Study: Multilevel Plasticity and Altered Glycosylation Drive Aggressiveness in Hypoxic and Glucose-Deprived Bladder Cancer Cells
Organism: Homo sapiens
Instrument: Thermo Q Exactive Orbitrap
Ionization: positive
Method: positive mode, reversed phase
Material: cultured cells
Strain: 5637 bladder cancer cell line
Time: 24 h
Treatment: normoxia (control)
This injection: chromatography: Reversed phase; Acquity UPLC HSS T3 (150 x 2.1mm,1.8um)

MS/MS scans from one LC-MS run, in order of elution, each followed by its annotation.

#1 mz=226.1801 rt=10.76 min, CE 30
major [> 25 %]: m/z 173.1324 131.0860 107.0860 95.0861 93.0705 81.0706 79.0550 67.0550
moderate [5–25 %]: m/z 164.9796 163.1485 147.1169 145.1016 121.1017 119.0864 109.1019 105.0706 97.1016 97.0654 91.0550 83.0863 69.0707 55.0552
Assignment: Composition C13H24NO2+; not identified further. Confidence 1.00.
Peak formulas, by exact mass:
  55.0552: C4H7+
  67.0550: C5H7+
  69.0707: C5H9+
  79.0550: C6H7+
  81.0706: C6H9+
  83.0863: C6H11+
  91.0550: C7H7+
  93.0705: C7H9+
  95.0861: C7H11+
  97.0654: C6H9O+
  97.1016: C7H13+
  105.0706: C8H9+
  107.0860: C8H11+
  109.1019: C8H13+
  119.0864: C9H11+
  121.1017: C9H13+
  131.0860: C10H11+
  145.1016: C11H13+
  147.1169: C11H15+
  163.1485: C12H19+
  173.1324: C13H17+

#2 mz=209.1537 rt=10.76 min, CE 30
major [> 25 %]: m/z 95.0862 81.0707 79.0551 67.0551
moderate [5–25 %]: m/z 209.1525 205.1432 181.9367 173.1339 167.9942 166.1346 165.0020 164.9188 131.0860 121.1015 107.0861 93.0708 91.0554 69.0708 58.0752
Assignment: Composition C13H21O2+; not identified further. Confidence 1.00.
Peak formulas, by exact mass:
  67.0551: C5H7+
  69.0708: C5H9+
  79.0551: C6H7+
  81.0707: C6H9+
  91.0554: C7H7+
  93.0708: C7H9+
  95.0862: C7H11+
  107.0861: C8H11+
  121.1015: C9H13+
  131.0860: C10H11+
  173.1339: C13H17+
  209.1525: precursor

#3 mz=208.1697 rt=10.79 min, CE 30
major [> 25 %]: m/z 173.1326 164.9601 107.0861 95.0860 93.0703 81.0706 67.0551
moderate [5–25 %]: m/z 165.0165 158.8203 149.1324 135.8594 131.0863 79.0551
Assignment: Composition C13H22NO+; not identified further. Confidence 0.94.
Peak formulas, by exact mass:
  67.0551: C5H7+
  79.0551: C6H7+
  81.0706: C6H9+
  93.0703: C7H9+
  95.0860: C7H11+
  107.0861: C8H11+
  131.0863: C10H11+
  149.1324: C11H17+
  173.1326: C13H17+

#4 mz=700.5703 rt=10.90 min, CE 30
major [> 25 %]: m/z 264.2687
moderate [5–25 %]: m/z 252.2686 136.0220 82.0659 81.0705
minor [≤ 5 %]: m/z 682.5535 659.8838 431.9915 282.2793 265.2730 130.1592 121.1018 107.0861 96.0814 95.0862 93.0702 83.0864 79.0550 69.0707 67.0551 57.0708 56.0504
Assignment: Lipid: HexCer 18:1;O2/16:0 (C40H77NO8, [M+H]+).
Peak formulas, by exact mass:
  81.0705: C6H9+
  82.0659: C5H8N+
  95.0862: C7H11+
  252.2686: C17H34N+
  264.2687: C18H34N+
  282.2793: C18H36NO+

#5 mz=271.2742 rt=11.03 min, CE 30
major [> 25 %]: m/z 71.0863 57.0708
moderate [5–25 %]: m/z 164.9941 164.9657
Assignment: C16H35N2O+; most likely C16H34N2O as [M+H]+. No structure assigned. Confidence 0.93.
Peak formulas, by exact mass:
  57.0708: C4H9+
  71.0863: C5H11+
Structure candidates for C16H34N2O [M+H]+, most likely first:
  N,N-dioctylnitrous amide, CCCCCCCCN(CCCCCCCC)N=O: 39%
  N,N-bis(2-ethylhexyl)nitrous amide, CCCCC(CC)CN(CC(CC)CCCC)N=O: 11%
  other: 50%

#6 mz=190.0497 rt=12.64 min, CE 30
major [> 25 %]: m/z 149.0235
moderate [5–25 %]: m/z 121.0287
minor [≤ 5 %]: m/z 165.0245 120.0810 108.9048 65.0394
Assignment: Ion formula probably C10H8NO3+. Confidence 0.57.
Peak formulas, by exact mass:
  121.0287: C7H5O2+
  149.0235: C8H5O3+

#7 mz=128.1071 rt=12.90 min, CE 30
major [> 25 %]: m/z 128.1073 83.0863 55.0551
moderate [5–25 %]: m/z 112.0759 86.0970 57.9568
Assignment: Composition C7H14NO+; not identified further. Confidence 1.00.
Peak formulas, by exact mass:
  55.0551: C4H7+
  83.0863: C6H11+
  86.0970: C5H12N+
  112.0759: C6H10NO+
  128.1073: precursor
Structure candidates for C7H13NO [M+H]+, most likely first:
  N-Cyclohexylformamide, O=CNC1CCCCC1: 48%
  Cyclohexanecarboxamide, NC(=O)C1CCCCC1: 9%
  other: 43%

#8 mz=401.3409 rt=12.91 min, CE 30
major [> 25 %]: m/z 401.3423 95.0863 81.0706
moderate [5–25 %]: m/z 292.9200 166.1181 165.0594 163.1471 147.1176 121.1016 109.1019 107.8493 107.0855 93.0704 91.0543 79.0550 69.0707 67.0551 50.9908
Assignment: Composition C27H45O2+; not identified further. Confidence 0.99.
Peak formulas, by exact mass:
  67.0551: C5H7+
  69.0707: C5H9+
  79.0550: C6H7+
  81.0706: C6H9+
  91.0543: C7H7+
  93.0704: C7H9+
  95.0863: C7H11+
  107.0855: C8H11+
  109.1019: C8H13+
  121.1016: C9H13+
  147.1176: C11H15+
  401.3423: precursor

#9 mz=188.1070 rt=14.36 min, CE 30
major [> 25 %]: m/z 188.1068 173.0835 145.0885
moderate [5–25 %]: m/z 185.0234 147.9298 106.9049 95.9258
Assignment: Composition C12H14NO+; not identified further. Confidence 0.96.
Peak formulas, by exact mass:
  145.0885: C10H11N+•
  173.0835: C11H11NO+•
  188.1068: precursor

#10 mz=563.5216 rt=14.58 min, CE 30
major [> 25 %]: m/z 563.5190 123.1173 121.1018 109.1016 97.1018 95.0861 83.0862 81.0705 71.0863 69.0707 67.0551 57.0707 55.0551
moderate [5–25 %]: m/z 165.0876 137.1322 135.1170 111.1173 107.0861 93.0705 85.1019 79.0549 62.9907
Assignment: Formula C37H70OS ([M+H]+), rings plus double bonds: 3. No structure assigned.
Peak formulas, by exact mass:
  55.0551: C4H7+
  57.0707: C4H9+
  62.9907: CH3OS+
  67.0551: C5H7+
  69.0707: C5H9+
  71.0863: C5H11+
  79.0549: C6H7+
  81.0705: C6H9+
  83.0862: C6H11+
  85.1019: C6H13+
  93.0705: C7H9+
  95.0861: C7H11+
  97.1018: C7H13+
  107.0861: C8H11+
  109.1016: C8H13+
  111.1173: C8H15+
  121.1018: C9H13+
  123.1173: C9H15+
  135.1170: C10H15+
  137.1322: C10H17+
  563.5190: precursor

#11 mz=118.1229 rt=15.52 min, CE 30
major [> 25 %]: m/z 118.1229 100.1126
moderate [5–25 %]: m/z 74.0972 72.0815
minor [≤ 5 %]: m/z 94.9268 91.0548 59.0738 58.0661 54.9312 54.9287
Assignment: Composition C6H16NO+; not identified further. Possibly formed in the source. Confidence 1.00.
Peak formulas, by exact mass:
  72.0815: C4H10N+
  74.0972: C4H12N+
  100.1126: C6H14N+
  118.1229: precursor
